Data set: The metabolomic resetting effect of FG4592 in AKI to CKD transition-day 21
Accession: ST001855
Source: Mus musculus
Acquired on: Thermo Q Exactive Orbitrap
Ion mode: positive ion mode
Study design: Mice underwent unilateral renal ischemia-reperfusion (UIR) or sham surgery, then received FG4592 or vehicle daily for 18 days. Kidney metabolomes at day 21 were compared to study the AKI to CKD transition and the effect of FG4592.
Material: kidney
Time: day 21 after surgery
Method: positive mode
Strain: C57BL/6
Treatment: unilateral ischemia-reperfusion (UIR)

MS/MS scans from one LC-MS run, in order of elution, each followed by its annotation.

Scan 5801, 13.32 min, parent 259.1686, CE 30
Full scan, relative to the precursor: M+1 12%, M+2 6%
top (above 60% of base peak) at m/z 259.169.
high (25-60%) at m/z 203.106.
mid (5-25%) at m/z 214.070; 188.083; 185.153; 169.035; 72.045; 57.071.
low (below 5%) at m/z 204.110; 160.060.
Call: Composition C17H23O2+; not identified further.
Peaks:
57.071 C4H9+
188.083 C12H12O2+•
203.106 C13H15O2+
259.169 precursor

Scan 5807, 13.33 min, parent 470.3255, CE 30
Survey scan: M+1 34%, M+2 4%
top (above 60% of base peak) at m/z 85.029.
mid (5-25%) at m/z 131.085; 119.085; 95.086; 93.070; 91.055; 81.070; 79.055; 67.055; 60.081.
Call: Composition C29H44NO4+; not identified further. Class: Fatty Acyls.
Peaks:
60.081 C3H10N+
67.055 C5H7+
79.055 C6H7+
81.070 C6H9+
85.029 C4H5O2+
91.055 C7H7+
93.070 C7H9+
95.086 C7H11+
119.085 C9H11+
131.085 C10H11+

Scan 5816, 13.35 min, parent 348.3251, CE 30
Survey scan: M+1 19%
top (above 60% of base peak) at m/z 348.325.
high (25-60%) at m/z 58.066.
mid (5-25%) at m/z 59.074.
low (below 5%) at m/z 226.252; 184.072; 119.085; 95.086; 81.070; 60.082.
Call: Composition C23H42NO+; not identified further.
Peaks:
58.066 C3H8N+
60.082 C3H10N+
81.070 C6H9+
95.086 C7H11+
119.085 C9H11+
226.252 C15H32N+
348.325 precursor

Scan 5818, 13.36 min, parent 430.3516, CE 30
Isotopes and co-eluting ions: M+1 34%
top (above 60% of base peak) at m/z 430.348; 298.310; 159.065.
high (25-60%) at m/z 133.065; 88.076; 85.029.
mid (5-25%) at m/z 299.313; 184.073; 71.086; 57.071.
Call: No annotation.

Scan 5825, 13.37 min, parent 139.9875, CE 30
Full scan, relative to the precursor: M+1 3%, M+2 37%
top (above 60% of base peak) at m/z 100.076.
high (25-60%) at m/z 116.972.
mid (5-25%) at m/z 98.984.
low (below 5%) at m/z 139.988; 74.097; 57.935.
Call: Unassigned.

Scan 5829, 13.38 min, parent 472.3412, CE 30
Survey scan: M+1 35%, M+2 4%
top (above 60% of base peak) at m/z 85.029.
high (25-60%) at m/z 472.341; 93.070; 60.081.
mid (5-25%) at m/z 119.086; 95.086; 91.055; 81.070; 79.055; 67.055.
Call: Composition C29H46NO4+; not identified further. Class: Fatty Acyls.
Peaks:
60.081 C3H10N+
67.055 C5H7+
79.055 C6H7+
81.070 C6H9+
85.029 C4H5O2+
91.055 C7H7+
93.070 C7H9+
95.086 C7H11+
119.086 C9H11+
472.341 precursor

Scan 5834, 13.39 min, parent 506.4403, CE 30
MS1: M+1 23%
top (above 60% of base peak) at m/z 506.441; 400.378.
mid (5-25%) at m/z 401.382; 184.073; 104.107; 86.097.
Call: Level 4: C28H60NO6+.
Peaks:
400.378 C24H50NO3+
506.441 precursor

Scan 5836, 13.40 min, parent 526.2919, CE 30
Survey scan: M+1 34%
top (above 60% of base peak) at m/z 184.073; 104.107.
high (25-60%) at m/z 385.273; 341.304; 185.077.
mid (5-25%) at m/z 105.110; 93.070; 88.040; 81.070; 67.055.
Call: Composition C27H45NO7P+; not identified further. Class: Glycerophospholipids.
Peaks:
67.055 C5H7+
81.070 C6H9+
88.040 C3H6NO2+
93.070 C7H9+
104.107 C5H14NO+
184.073 C5H15NO4P+
341.304 C21H41O3+

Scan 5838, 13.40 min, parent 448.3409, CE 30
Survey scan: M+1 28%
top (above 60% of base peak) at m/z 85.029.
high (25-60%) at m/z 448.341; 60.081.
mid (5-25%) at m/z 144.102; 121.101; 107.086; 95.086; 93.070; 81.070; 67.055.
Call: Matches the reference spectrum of CAR 20:4: C27H45NO4, ion [M+H]+. The chain is known only by its carbons and double bonds. Belongs to acylcarnitine.
Peaks:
60.081 C3H10N+
67.055 C5H7+
81.070 C6H9+
85.029 C4H5O2+
93.070 C7H9+
95.086 C7H11+
107.086 C8H11+
121.101 C9H13+
144.102 C7H14NO2+
448.341 precursor

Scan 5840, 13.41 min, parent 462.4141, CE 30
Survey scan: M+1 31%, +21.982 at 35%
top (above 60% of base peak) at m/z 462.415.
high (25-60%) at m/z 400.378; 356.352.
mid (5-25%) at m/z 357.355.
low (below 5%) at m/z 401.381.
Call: Best ion formula, uncertain: C26H56NO5+.
Peaks:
356.352 C22H46NO2+
400.378 C24H50NO3+
462.415 precursor

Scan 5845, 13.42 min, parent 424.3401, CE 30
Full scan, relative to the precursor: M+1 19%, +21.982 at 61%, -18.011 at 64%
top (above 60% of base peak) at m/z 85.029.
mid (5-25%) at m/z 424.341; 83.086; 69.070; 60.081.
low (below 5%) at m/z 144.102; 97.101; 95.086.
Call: Composition C25H46NO4+; not identified further. Class: Fatty Acyls.
Peaks:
60.081 C3H10N+
69.070 C5H9+
83.086 C6H11+
85.029 C4H5O2+
97.101 C7H13+
144.102 C7H14NO2+
424.341 precursor

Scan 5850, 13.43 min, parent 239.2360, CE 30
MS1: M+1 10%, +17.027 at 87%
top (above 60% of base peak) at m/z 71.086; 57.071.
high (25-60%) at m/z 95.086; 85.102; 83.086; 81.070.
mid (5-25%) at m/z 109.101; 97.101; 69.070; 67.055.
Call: Composition C16H31O+; not identified further. Class: Fatty Acyls.
Peaks:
57.071 C4H9+
67.055 C5H7+
69.070 C5H9+
71.086 C5H11+
81.070 C6H9+
83.086 C6H11+
85.102 C6H13+
95.086 C7H11+
97.101 C7H13+
109.101 C8H13+

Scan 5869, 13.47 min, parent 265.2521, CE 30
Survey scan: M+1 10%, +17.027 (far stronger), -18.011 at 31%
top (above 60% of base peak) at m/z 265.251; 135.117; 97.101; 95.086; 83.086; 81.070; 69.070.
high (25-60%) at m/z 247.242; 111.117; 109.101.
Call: Unknown.

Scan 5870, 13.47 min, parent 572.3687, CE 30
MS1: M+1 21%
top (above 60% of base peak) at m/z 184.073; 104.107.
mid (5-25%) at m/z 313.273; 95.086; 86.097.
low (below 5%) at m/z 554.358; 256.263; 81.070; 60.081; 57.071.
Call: Level 3: LPC 22:4 | C30H54NO7P | [M+H]+.
Peaks:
81.070 C6H9+
86.097 C5H12N+
95.086 C7H11+
104.107 C5H14NO+
184.073 C5H15NO4P+

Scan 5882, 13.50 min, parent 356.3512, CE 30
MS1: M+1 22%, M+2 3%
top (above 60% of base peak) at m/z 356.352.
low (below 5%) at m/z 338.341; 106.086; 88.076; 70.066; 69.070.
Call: Composition C22H46NO2+; not identified further.
Candidates, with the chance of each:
n-oleyldiethanolamine, CCCCCCCCC=CCCCCCCCCN(CCO)CCO as [M+H]+: 0.41
16-cyclohexylhexadecanoic acid, O=C(O)CCCCCCCCCCCCCCCC1CCCCC1 as [M+NH4]+: 0.19
not listed: 0.40
Peaks:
69.070 C5H9+
70.066 C4H8N+
88.076 C4H10NO+
106.086 C4H12NO2+
338.341 C22H44NO+
356.352 precursor

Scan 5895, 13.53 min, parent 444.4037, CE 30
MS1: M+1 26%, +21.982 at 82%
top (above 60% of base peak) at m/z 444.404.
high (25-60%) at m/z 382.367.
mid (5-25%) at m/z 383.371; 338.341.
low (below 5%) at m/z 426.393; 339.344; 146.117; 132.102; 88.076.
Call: Composition C26H54NO4+; not identified further.
Candidates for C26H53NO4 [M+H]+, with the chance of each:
CCCCCCCCC=CCCCCCCCCN(CCOCCO)CCOCCO: 0.17
not listed: 0.83
Peaks:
88.076 C4H10NO+
132.102 C6H14NO2+
338.341 C22H44NO+
382.367 C24H48NO2+
444.404 precursor

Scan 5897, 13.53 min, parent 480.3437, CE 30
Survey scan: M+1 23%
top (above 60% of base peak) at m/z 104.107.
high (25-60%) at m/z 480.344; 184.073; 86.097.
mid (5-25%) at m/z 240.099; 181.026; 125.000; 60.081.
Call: Composition C24H51NO6P+; not identified further. Class: Glycerophospholipids.
Peaks:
60.081 C3H10N+
86.097 C5H12N+
104.107 C5H14NO+
125.000 C2H6O4P+
181.026 C5H10O5P+
184.073 C5H15NO4P+
240.099 C8H19NO5P+
480.344 precursor

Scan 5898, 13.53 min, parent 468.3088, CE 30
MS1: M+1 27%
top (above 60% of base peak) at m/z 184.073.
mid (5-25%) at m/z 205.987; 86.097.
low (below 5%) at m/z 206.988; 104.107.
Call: lysophosphatidylcholine; LPC 14:0; C22H46NO7P; [M+H]+.
Peaks:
86.097 C5H12N+
184.073 C5H15NO4P+

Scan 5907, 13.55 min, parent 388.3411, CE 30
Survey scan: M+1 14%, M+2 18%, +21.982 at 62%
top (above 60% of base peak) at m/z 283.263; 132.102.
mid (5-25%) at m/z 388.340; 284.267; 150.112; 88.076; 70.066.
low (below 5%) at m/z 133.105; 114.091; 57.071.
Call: Composition C22H46NO4+; not identified further. Class: Fatty Acyls.
Peaks:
70.066 C4H8N+
88.076 C4H10NO+
114.091 C6H12NO+
132.102 C6H14NO2+
150.112 C6H16NO3+
283.263 C18H35O2+
388.340 precursor

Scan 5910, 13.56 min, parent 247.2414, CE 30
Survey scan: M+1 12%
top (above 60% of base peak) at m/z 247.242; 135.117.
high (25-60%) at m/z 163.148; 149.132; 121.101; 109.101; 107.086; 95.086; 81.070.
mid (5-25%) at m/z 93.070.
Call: Composition C18H31+; not identified further.
Peaks:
81.070 C6H9+
93.070 C7H9+
95.086 C7H11+
107.086 C8H11+
109.101 C8H13+
121.101 C9H13+
135.117 C10H15+
149.132 C11H17+
163.148 C12H19+
247.242 precursor

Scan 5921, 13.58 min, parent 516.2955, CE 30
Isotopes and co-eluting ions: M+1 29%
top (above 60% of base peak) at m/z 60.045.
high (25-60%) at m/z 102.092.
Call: Unknown.

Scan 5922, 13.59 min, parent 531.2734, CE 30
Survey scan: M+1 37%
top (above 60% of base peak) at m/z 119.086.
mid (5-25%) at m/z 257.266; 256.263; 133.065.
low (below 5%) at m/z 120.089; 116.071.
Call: Unknown.

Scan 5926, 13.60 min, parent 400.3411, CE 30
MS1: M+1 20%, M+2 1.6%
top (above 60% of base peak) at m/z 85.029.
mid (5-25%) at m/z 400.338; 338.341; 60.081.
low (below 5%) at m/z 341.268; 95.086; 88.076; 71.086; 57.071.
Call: Composition C23H46NO4+; not identified further. Class: Fatty Acyls.
Peaks:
57.071 C4H9+
60.081 C3H10N+
71.086 C5H11+
85.029 C4H5O2+
341.268 C20H37O4+
400.338 precursor

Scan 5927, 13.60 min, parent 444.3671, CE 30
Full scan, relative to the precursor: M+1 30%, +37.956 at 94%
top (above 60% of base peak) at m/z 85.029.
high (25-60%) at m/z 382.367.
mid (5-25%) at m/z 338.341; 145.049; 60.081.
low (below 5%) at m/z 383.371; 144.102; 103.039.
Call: acylcarnitine; CAR 18:0;O; C25H49NO5; [M+H]+. Only the carbons, unsaturation and extra oxygens of the chain are known.
Peaks:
60.081 C3H10N+
85.029 C4H5O2+
103.039 C4H7O3+
145.049 C6H9O4+
382.367 C24H48NO2+

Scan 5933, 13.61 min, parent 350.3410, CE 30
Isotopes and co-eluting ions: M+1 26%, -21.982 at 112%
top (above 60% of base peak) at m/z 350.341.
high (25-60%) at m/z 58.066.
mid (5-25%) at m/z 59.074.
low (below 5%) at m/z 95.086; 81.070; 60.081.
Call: Composition C23H44NO+; not identified further.
Peaks:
58.066 C3H8N+
60.081 C3H10N+
81.070 C6H9+
95.086 C7H11+
350.341 precursor

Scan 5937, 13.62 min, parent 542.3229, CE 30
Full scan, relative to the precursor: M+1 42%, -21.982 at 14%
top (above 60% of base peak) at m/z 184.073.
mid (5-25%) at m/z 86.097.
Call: Level 3: LPC 20:5 | C28H48NO7P | [M+H]+.
Peaks:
86.097 C5H12N+
184.073 C5H15NO4P+

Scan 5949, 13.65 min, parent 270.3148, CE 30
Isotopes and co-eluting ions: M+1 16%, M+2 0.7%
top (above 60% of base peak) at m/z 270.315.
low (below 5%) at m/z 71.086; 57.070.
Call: Composition C18H40N+; not identified further. Class: Organonitrogen compounds.
Peaks:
57.070 C4H9+
71.086 C5H11+
270.315 precursor

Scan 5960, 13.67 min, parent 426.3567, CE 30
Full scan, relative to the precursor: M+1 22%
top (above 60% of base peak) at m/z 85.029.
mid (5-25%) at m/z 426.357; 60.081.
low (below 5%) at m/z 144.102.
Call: Composition C25H48NO4+; not identified further. Class: Fatty Acyls.
Peaks:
60.081 C3H10N+
85.029 C4H5O2+
426.357 precursor

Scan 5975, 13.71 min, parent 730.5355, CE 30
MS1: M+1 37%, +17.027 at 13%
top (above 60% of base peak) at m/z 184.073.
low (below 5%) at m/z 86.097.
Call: [M+H]+ of PC 32:2, C40H76NO8P (rule-based lipid annotation).
Peaks:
86.097 C5H12N+
184.073 C5H15NO4P+

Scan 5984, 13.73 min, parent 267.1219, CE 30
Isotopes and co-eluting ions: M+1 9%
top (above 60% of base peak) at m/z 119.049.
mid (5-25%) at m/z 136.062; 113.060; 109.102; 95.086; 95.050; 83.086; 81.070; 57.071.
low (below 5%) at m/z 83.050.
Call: Composition C14H19O5+; not identified further.
Peaks:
57.071 C4H9+
81.070 C6H9+
83.050 C5H7O+
83.086 C6H11+
95.050 C6H7O+
95.086 C7H11+
109.102 C8H13+
113.060 C6H9O2+
119.049 C8H7O+
